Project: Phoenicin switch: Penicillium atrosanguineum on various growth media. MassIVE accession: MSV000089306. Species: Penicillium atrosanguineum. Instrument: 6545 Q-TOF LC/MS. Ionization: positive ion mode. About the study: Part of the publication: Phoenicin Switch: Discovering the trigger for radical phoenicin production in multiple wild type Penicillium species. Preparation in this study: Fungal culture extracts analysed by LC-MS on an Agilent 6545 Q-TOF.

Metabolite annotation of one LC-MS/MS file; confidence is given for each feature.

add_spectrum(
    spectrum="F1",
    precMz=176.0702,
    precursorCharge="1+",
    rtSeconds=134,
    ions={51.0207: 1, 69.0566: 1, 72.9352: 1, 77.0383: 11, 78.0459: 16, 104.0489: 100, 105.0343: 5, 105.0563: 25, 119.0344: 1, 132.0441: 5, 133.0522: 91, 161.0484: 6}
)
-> Ion C10H10NO2+, likely [M+H]+ of C10H9NO2; structure open.
Peak formulas, by exact mass: 133.0522 = C8H7NO+• | 132.0441 = C8H6NO+ (loss of C2H4O) | 105.0563 = C7H7N+• | 104.0489 = C7H6N+ (loss of C3H4O2) | 78.0459 = C6H6+• | 77.0383 = C6H5+ (loss of C4H5NO2)

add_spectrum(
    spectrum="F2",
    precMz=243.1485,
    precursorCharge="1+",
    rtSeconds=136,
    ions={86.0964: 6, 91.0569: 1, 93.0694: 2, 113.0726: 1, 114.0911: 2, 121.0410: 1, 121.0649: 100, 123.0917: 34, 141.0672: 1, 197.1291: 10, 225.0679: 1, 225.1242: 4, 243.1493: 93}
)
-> Ion C15H19N2O+, likely [M+H]+ of C15H18N2O; structure open.
Peak formulas, by exact mass: 243.1493 = C15H19N2O+ precursor | 123.0917 = C7H11N2+ | 121.0649 = C8H9O+ | 86.0964 = C5H12N+

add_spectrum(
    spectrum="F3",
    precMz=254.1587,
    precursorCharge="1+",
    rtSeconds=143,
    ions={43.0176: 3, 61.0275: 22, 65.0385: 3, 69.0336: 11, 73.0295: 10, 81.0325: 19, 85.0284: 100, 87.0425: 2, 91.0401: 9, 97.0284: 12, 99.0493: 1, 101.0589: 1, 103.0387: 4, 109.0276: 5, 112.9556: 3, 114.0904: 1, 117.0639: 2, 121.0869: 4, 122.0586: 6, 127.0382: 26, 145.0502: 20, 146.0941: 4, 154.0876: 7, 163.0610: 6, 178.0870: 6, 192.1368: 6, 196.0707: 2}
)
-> Ion C10H24NO6+, likely [M+NH4]+ of C10H20O6; structure open.
Possible structures for C10H20O6 [M+NH4]+ (probability): Butyl-a-glucopyranoside, CCCCOC1OC(CO)C(O)C(O)C1O (29%) | 2-butan-2-yloxy-6-(hydroxymethyl)oxane-3,4,5-triol, CCC(C)OC1OC(CO)C(O)C(O)C1O (9%) | 2-(hydroxymethyl)-6-(2-methylpropoxy)oxane-3,4,5-triol, CC(C)COC1OC(CO)C(O)C(O)C1O (7%) | n-butyl-beta-d-fructopyranoside, CCCCOC1(CO)OCC(O)C(O)C1O (3%) | none of these (52%)
Peak formulas, by exact mass: 127.0382 = C6H7O3+ | 109.0276 = C6H5O2+ | 97.0284 = C5H5O2+ | 85.0284 = C4H5O2+ | 81.0325 = C5H5O+ | 69.0336 = C4H5O+ | 61.0275 = C2H5O2+

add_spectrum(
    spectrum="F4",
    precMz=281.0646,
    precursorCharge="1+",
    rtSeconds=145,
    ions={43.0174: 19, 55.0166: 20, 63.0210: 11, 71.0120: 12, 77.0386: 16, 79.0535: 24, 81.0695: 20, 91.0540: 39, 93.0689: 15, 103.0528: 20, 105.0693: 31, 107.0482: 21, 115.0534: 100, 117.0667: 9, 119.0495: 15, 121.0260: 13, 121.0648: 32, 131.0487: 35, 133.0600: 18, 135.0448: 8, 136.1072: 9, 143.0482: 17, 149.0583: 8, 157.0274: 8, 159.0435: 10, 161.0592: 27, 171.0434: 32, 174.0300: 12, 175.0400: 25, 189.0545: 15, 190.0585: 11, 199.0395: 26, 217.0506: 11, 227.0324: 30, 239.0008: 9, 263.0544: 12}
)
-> Ion C13H13O7+, likely [M+H]+ of C13H12O7; structure open.
Peak formulas, by exact mass: 263.0544 = C13H11O6+ (loss of H2O) | 227.0324 = C13H7O4+ (loss of 3 H2O) | 189.0545 = C11H9O3+ (loss of C2H4O4) | 174.0300 = C10H6O3+• | 171.0434 = C11H7O2+ | 161.0592 = C10H9O2+ | 159.0435 = C10H7O2+ | 149.0583 = C9H9O2+ | 143.0482 = C10H7O+ | 131.0487 = C9H7O+ | 121.0648 = C8H9O+ | 119.0495 = C8H7O+ | 115.0534 = C9H7+ | 107.0482 = C7H7O+ | 105.0693 = C8H9+ | 93.0689 = C7H9+ | 91.0540 = C7H7+ | 81.0695 = C6H9+ | 79.0535 = C6H7+ | 77.0386 = C6H5+ | 71.0120 = C3H3O2+ | 43.0174 = C2H3O+

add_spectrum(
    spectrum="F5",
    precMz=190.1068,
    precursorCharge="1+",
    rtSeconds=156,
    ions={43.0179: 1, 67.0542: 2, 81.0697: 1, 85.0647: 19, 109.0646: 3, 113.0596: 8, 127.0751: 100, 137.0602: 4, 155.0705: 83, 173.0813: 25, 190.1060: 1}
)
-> Ion C8H16NO4+, likely [M+NH4]+ of C8H12O4; structure open.
Possible structures for C8H12O4 [M+NH4]+ (probability): CC1(CCC(=O)O)CCC(=O)O1 (in silico) (11%) | 2-(7-oxooxepan-2-yl)acetic acid, O=C(O)CC1CCCCC(=O)O1 (8%) | CC1(C)OC(=O)CC1CC(=O)O (4%) | 2-(3,3-dimethyl-5-oxooxolan-2-yl)acetic acid, CC1(C)CC(=O)OC1CC(=O)O (4%) | none of these (73%)
Peak formulas, by exact mass: 190.1060 = C8H16NO4+ precursor | 155.0705 = C8H11O3+ (loss of H2O + NH3) | 137.0602 = C8H9O2+ (loss of 2 H2O + NH3) | 127.0751 = C7H11O2+ (loss of CH5NO2) | 113.0596 = C6H9O2+ (loss of C2H7NO2) | 85.0647 = C5H9O+
